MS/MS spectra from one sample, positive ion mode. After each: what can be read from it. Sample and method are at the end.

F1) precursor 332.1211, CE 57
strong (>30%): 58.0657 [C3H8N+] 332.1210 [precursor]
medium (5-30%): 56.0501 [C3H6N+] 100.0997 131.0639 [C5H11N2S+] 154.0560 155.0638 [C7H11N2S+] 215.0673 [C9H15N2S2+] 232.0941 [C9H18N3S2+] 243.0862 258.0728 [C10H16N3OS2+ (loss of C2H6N2O)] 286.1282
weak (<5%): 70.9956 99.0920 [C5H11N2+] 110.0062 111.0141 113.0294 271.1049 [C11H19N4S2+ (loss of CH3NO2)]
nizatidine, C12H21N5O2S2, [M+H]+, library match (level 2). SMILES CNC(=C[N+](=O)[O-])NCCSCc1csc(CN(C)C)n1 Could also be CN=C(C[N+](=O)[O-])NCCSCc1csc(CN(C)C)n1. (Organoheterocyclic compounds > Azoles). It comes off at 105 s.

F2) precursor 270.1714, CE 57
strong (>30%): 58.0657 [C3H8N+ dimethyliminium] 158.0966 [C11H12N+] 201.1388 [C13H17N2+ (piece *Cc1ccc2[nH]cc(CCN(C)C)c2c1)]
medium (5-30%): 136.0619 137.0663 143.0731 [C10H9N+•] 156.0810 [C11H10N+] 270.1705 [precursor]
Level 2: rizatriptan | C15H19N5 | [M+H]+ | c1ncn(Cc2ccc3[nH]cc(CCN(C)C)c3c2)n1 A positional isomer or stereoisomer could give the same spectrum. Belongs to Indoles and derivatives. It comes off at 109 s.

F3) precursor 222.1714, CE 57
strong (>30%): 163.1231 [C10H15N2+ (loss of CH5N3)] 222.1714 [precursor]
medium (5-30%): 53.0392 [C4H5+] 80.0500 [C5H6N+] 121.0762 [C7H9N2+] 122.0841 [C7H10N2+•] 139.0867 205.1451 [C11H17N4+ (loss of NH3)]
weak (<5%): 133.0762 [C8H9N2+ (loss of C3H11N3)]
Ion C11H20N5+, likely [M+H]+ of C11H19N5; structure open. Class: Diazines. It comes off at 115 s.

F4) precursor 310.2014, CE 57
strong (>30%): 254.1388 [C13H20NO4+ (piece *NCC(O)COc1cccc2c1CC(O)C(O)C2)] 310.2014 [precursor]
medium (5-30%): 56.0501 [C3H6N+] 57.0705 [C4H9+ (piece *C(C)(C)C)] 74.0606 [C3H8NO+] 91.0546 [C7H7+ benzyl/tropylium] 115.0546 [C9H7+] 128.0622 [C10H8+•] 145.0649 [C10H9O+] 171.0805 183.0807 201.0911 236.1284 [C13H18NO3+ (loss of C4H10O)]
weak (<5%): 117.0698 [C9H9+] 147.0806 [C10H11O+] 157.0651 [C11H9O+] 159.0806 [C11H11O+] 173.0965
Neutral formula C17H27NO4 ([M+H]+); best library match nadolol, SMILES CC(C)(C)NCC(O)COc1cccc2c1CC(O)C(O)C2. Regioisomers cannot be ruled out by MS2. Compound class: Benzenoids > Tetralins. It comes off at 117 s.

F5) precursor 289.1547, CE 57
strong (>30%): 105.0702 [C8H9+] 289.1546 [precursor]
medium (5-30%): 79.0547 [C6H7+] 95.0495 [C6H7O+] 103.0546 [C8H7+] 105.0452 [C6H5N2+]
weak (<5%): 53.0392 [C4H5+]
Ion C16H21N2O3+, likely [M+H]+ of C16H20N2O3; structure open. It comes off at 119 s.

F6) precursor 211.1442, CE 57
strong (>30%): 211.1441 [precursor]
medium (5-30%): 135.0918 [C8H11N2+ (loss of C3H8O2)] 136.0996 [C8H12N2+•] 193.1337 [C11H17N2O+ (loss of H2O)]
weak (<5%): 70.0657 [C4H8N+] 82.0654 [C5H8N+] 84.0810 [C5H10N+] 94.0530 94.0654 [C6H8N+] 95.0607 [C5H7N2+] 107.0608 [C6H7N2+] 108.0685 109.0763 [C6H9N2+] 121.0763 [C7H9N2+ (loss of C4H10O2)] 137.1074 [C8H13N2+ (loss of C3H6O2)] 149.1075 [C9H13N2+ (loss of C2H6O2)] 163.1229 [C10H15N2+ (loss of CH4O2)] 175.1231 [C11H15N2+ (loss of 2 H2O)]
Composition C11H19N2O2+; not identified further. It comes off at 124 s.

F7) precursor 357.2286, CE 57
strong (>30%): 130.0653 [C9H8N+] 357.2286 [precursor]
medium (5-30%): 103.0546 [C8H7+] 169.0972 [C8H13N2O2+] 298.1553 [C17H20N3O2+ (loss of C3H9N)]
weak (<5%): 84.0812
Best ion formula, uncertain: C20H29N4O2+. It comes off at 128 s.

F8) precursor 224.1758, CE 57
strong (>30%): 189.1387 [C12H17N2+ (loss of H2O + NH3)] 207.1493 [C12H19N2O+ (loss of NH3)] 224.1764 [precursor]
medium (5-30%): 121.0763 [C7H9N2+] 133.0764 134.0842 [C8H10N2+•] 147.0917 [C9H11N2+ (loss of C3H11NO)] 165.1028 [C9H13N2O+ (loss of C3H9N)] 177.1382 [C11H17N2+ (loss of CH5NO)] 206.1642
weak (<5%): 53.0393 [C4H5+] 65.0393 [C5H5+] 92.0498 [C6H6N+] 109.0763 [C6H9N2+] 135.0925 [C8H11N2+ (loss of C4H11NO)] 145.0766 151.0870 [C8H11N2O+ (loss of C4H11N)] 178.0721
Ion C12H22N3O+, likely [M+H]+ of C12H21N3O; structure open. It comes off at 130 s.

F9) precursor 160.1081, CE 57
strong (>30%): 100.0761 [C5H10NO+ (loss of CH4N2O)] 101.0601 [C5H9O2+ (loss of CH5N3)] 160.1082 [precursor]
medium (5-30%): 55.0549 [C4H7+] 56.0500 [C3H6N+] 59.0498 [C3H7O+] 60.0562 82.0658 [C5H8N+ (loss of CH6N2O2)] 83.0494 [C5H7O+ (loss of CH7N3O)] 95.0495 114.0917 118.0864 [C5H12NO2+ (loss of CH2N2)]
weak (<5%): 53.0392 57.0452 [C2H5N2+] 60.0814 87.0446 [C4H7O2+ (loss of C2H7N3)] 125.0711 [C6H9N2O+ (loss of H2O + NH3)] 143.0816 [C6H11N2O2+ (loss of NH3)]
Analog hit: 4-guanidinobutanoic acid | NC(N)=NCCCC(=O)O | [M+H]+ | delta +14.0157 | +CH2. That gives C6H13N3O2 ([M+H]+). The formula is firmer than the structure. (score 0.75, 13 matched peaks). It comes off at 135 s.

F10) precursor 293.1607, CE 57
strong (>30%): 95.0608 [C5H7N2+] 219.1606 [C12H19N4+ (loss of C2H2O3)] 247.1553 [C13H19N4O+ (loss of CH2O2)] 293.1606 [precursor]
medium (5-30%): 68.0500 [C4H6N+] 69.0453 [C3H5N2+] 81.0451 [C4H5N2+] 83.0608 [C4H7N2+] 84.0448 [C4H6NO+] 120.0810 [C8H10N+] 122.9247 124.9228 134.0712 [C7H8N3+] 136.0756 [C8H10NO+] 137.1075 [C8H13N2+] 139.1230 [C8H15N2+] 247.1105 275.1504 [C14H19N4O2+ (loss of H2O)]
Best ion formula, uncertain: C14H21N4O3+. It comes off at 138 s.

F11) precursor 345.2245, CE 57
strong (>30%): 118.0865 [C5H12NO2+] 228.1456 [C9H18N5O2+]
medium (5-30%): 58.0657 [C3H8N+] 59.0736 98.0604 [C5H8NO+] 141.1024 [C7H13N2O+] 169.0973 [C8H13N2O2+]
Formula only (level 4): ion C14H29N6O4+; adduct uncertain. It comes off at 144 s.

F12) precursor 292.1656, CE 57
strong (>30%): 84.0813 [C5H10N+] 85.0401 [C3H5N2O+] 107.0495 [C7H7O+] 275.1390 [C15H19N2O3+ (loss of NH3)] 292.1656 [precursor]
medium (5-30%): 67.0549 [C5H7+] 91.0546 [C7H7+] 112.0762 [C6H10NO+] 113.0349 [C4H5N2O2+] 136.0759 [C8H10NO+] 146.0602 [C9H8NO+] 169.0972 [C8H13N2O2+] 202.1231 [C13H16NO+ (loss of C2H6N2O2)] 247.1446 [C14H19N2O2+ (loss of CH3NO)]
weak (<5%): 95.0495 [C6H7O+] 119.0491 [C8H7O+] 129.1024 [C6H13N2O+] 135.0681
Composition C15H22N3O3+; not identified further. Class: Carboxylic acids and derivatives. It comes off at 145 s.

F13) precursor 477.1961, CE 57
strong (>30%): 477.1952 [precursor]
medium (5-30%): 70.0657 [C4H8N+] 229.1547 [C11H21N2O3+] 237.1209 249.0909 [C17H13O2+] 378.1276 [C15H21N3NaO7+ (loss of C5H9NO)]
weak (<5%): 53.0200 53.0231 56.0500 [C3H6N+] 69.0340 [C4H5O+] 74.0607 [C3H8NO+] 138.0524 [C5H9NNaO2+] 150.0547 [C8H8NO2+] 151.0627 [C6H7N4O+] 214.0537 235.0694 [C9H12N2NaO4+] 263.0648 [C10H12N2NaO5+] 326.0419
Ion C20H30N4NaO8+, likely [M+Na]+ of C20H30N4O8; structure open. It comes off at 154 s.
Possible structures for C20H30N4O8 [M+Na]+ (probability): CC(C)C(NC(=O)C1CCCN1C(=O)C(CCC(=O)O)NC(=O)C1CCC(=O)N1)C(=O)O (in silico): 0.12; none of these: 0.88

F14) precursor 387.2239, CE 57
strong (>30%): 70.0657 [C4H8N+] 187.1078 [C8H15N2O3+]
medium (5-30%): 72.0813 [C4H10N+] 74.0606 [C3H8NO+] 173.1284 [C8H17N2O2+]
weak (<5%): 56.0501 [C3H6N+] 101.0715 201.1232 [C9H17N2O3+]
Ion C17H31N4O6+, likely [M+H]+ of C17H30N4O6; structure open. It comes off at 155 s.
Possible structures for C17H30N4O6 [M+H]+ (probability): CC(NC(=O)C1CCCN1C(=O)C(NC(=O)C(N)C(C)O)C(C)C)C(=O)O (in silico): 0.21; none of these: 0.79

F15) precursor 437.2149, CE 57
strong (>30%): 110.0716 [C5H8N3+] 156.0769 [C6H10N3O2+] 437.2148 [precursor]
medium (5-30%): 56.0501 [C3H6N+] 69.0705 [C5H9+] 70.0657 [C4H8N+] 83.0609 [C4H7N2+] 84.0448 [C4H6NO+] 86.0969 [C5H12N+] 93.0452 [C5H5N2+] 95.0610 [C5H7N2+]
weak (<5%): 81.0450 84.0812 [C5H10N+] 203.1017 419.2018
Composition C19H29N6O6+; not identified further. Class: Polypeptides. It comes off at 157 s.

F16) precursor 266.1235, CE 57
strong (>30%): 248.1130 [C10H18NO6+ (loss of H2O)]
medium (5-30%): 69.0340 [C4H5O+] 70.0657 [C4H8N+] 86.0605 [C4H8NO+] 87.0445 [C4H7O2+] 97.0289 [C5H5O2+] 98.0604 [C5H8NO+] 116.0709 [C5H10NO2+] 128.0707 [C6H10NO2+] 137.1077 182.0812 [C9H12NO3+ (loss of CH8O4)] 221.1652 230.1025 [C10H16NO5+ (loss of 2 H2O)] 266.1235 [precursor]
weak (<5%): 84.0813 [C5H10N+]
Ion C10H20NO7+, likely [M+H]+ of C10H19NO7; structure open. Class: Carboxylic acids and derivatives. It comes off at 166 s.
Possible structures for C10H19NO7 [M+H]+ (probability): 1-[(3-carboxypropyl)amino]-1-deoxy-fructofuranose, O=C(O)CCCNCC1(O)OC(CO)C(O)C1O: 0.30; O=C(O)CCCNCC1(O)OCC(O)C(O)C1O: 0.09; O=C(O)CCCNC1C(O)OC(CO)C(O)C1O: 0.06; O=C(O)CCCNCC(=O)C(O)C(O)C(O)CO: 0.04; O=C(O)CCCNCC1OC(O)(CO)C(O)C1O: 0.03; none of these: 0.48

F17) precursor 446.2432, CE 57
strong (>30%): 70.0657 [C4H8N+] 84.0812 [C5H10N+] 129.1024 [C6H13N2O+] 446.2405 [precursor]
medium (5-30%): 56.0501 [C3H6N+] 61.0112 [C2H5S+] 82.0656 [C5H8N+] 104.0532 [C4H10NS+] 127.0868 [C6H11N2O+] 244.1657 [C11H22N3O3+] 331.1799 [C14H27N4O3S+]
weak (<5%): 72.0813 [C4H10N+] 84.0449 [C4H6NO+] 130.0862 147.1128 175.0902 [C7H15N2OS+]
Ion C19H36N5O5S+, likely [M+H]+ of C19H35N5O5S; structure open. Class: Polypeptides. It comes off at 171 s.
Possible structures for C19H35N5O5S [M+H]+ (probability): CSCCC(NC(=O)C(C)N)C(=O)NC(CCCCN)C(=O)N1CCCC1C(=O)O (in silico): 0.13; none of these: 0.87

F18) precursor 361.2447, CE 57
strong (>30%): 72.0813 [C4H10N+] 84.0812 [C5H10N+] 129.1024 [C6H13N2O+] 214.1187 [C9H16N3O3+] 262.1035 361.2449 [precursor]
medium (5-30%): 55.0548 [C4H7+] 56.0501 [C3H6N+] 70.0657 [C4H8N+] 84.0449 [C4H6NO+] 85.0288 [C4H5O2+] 86.0969 [C5H12N+] 87.0558 [C3H7N2O+] 136.0393 [C7H6NO2+] 185.0558 [C7H9N2O4+] 197.0922 [C9H13N2O3+] 326.1361 344.1450
Ion C16H33N4O5+, likely [M+H]+ of C16H32N4O5; structure open. It comes off at 172 s.

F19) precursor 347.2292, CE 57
strong (>30%): 84.0812 [C5H10N+] 129.1024 [C6H13N2O+] 347.2291 [precursor]
medium (5-30%): 55.0547 56.0501 [C3H6N+] 70.0656 [C4H8N+] 72.0813 [C4H10N+] 74.0606 [C3H8NO+] 84.0449 [C4H6NO+] 86.0967 [C5H12N+] 101.0712 [C4H9N2O+] 128.1073 130.0864 [C6H12NO2+] 147.0766 [C5H11N2O3+] 147.1128 [C6H15N2O2+] 173.1285 [C8H17N2O2+]
weak (<5%): 201.1234 230.1500 [C10H20N3O3+]
Level 3: related to the [M+H]+ ion of Lysyl-Isoleucine, CCC(C)C(NC(=O)C(N)CCCCN)C(=O)O, with +C3H5NO2 (+87.0320 Da). So [M+H]+ of C15H30N4O5. The formula is firmer than the structure. It comes off at 175 s.

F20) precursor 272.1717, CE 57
strong (>30%): 70.0657 [C4H8N+] 272.1711 [precursor]
medium (5-30%): 60.0562 116.0709 [C5H10NO2+] 175.1191 [C6H15N4O2+ (loss of C5H7NO)]
weak (<5%): 112.0872 [C5H10N3+] 255.1466
Ion C11H22N5O3+, likely [M+H]+ of C11H21N5O3; structure open. Class: Carboxylic acids and derivatives. It comes off at 177 s.
Possible structures for C11H21N5O3 [M+H]+ (probability): NC(N)=NCCCC(N)C(=O)N1CCCC1C(=O)O: 0.40; Prolylarginine, N=C(N)NCCCC(NC(=O)C1CCCN1)C(=O)O: 0.07; none of these: 0.53

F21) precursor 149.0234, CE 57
strong (>30%): 65.0391 [C5H5+ (loss of C3O3)] 105.0337 [C7H5O+ (loss of CO2)] 121.0285 [C7H5O2+ (loss of CO)] 149.0235 [precursor]
medium (5-30%): 74.0663 95.0495 103.0545 114.9496 121.0388
Composition C8H5O3+; not identified further. May be an in-source fragment. It comes off at 220 s.

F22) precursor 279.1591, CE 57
strong (>30%): 149.0234 [C8H5O3+]
medium (5-30%): 57.0704 [C4H9+] 65.0391 [C5H5+] 210.7780 264.8208
Composition C16H23O4+; not identified further. Class: Benzene and substituted derivatives. It comes off at 225 s.
Possible structures for C16H22O4 [M+H]+ (probability): O=C1CCC2(CC1)OOC1(O2)C2CC3CC(C2)CC1C3: 0.35; Dibutyl phthalate, CCCCOC(=O)c1ccccc1C(=O)OCCCC: 0.22; Diisobutyl phthalate, CC(C)COC(=O)c1ccccc1C(=O)OCC(C)C: 0.12; none of these: 0.31

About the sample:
MS platform: Thermo Q Exactive HF hybrid Orbitrap
Run type: pooled QC
Sample: sample source: bacterial growth media; chromatography: HILIC; ACQUITY UPLC BEH Amide (150 x 2.1mm,1.7um); material: Media; factor: Pool
Project: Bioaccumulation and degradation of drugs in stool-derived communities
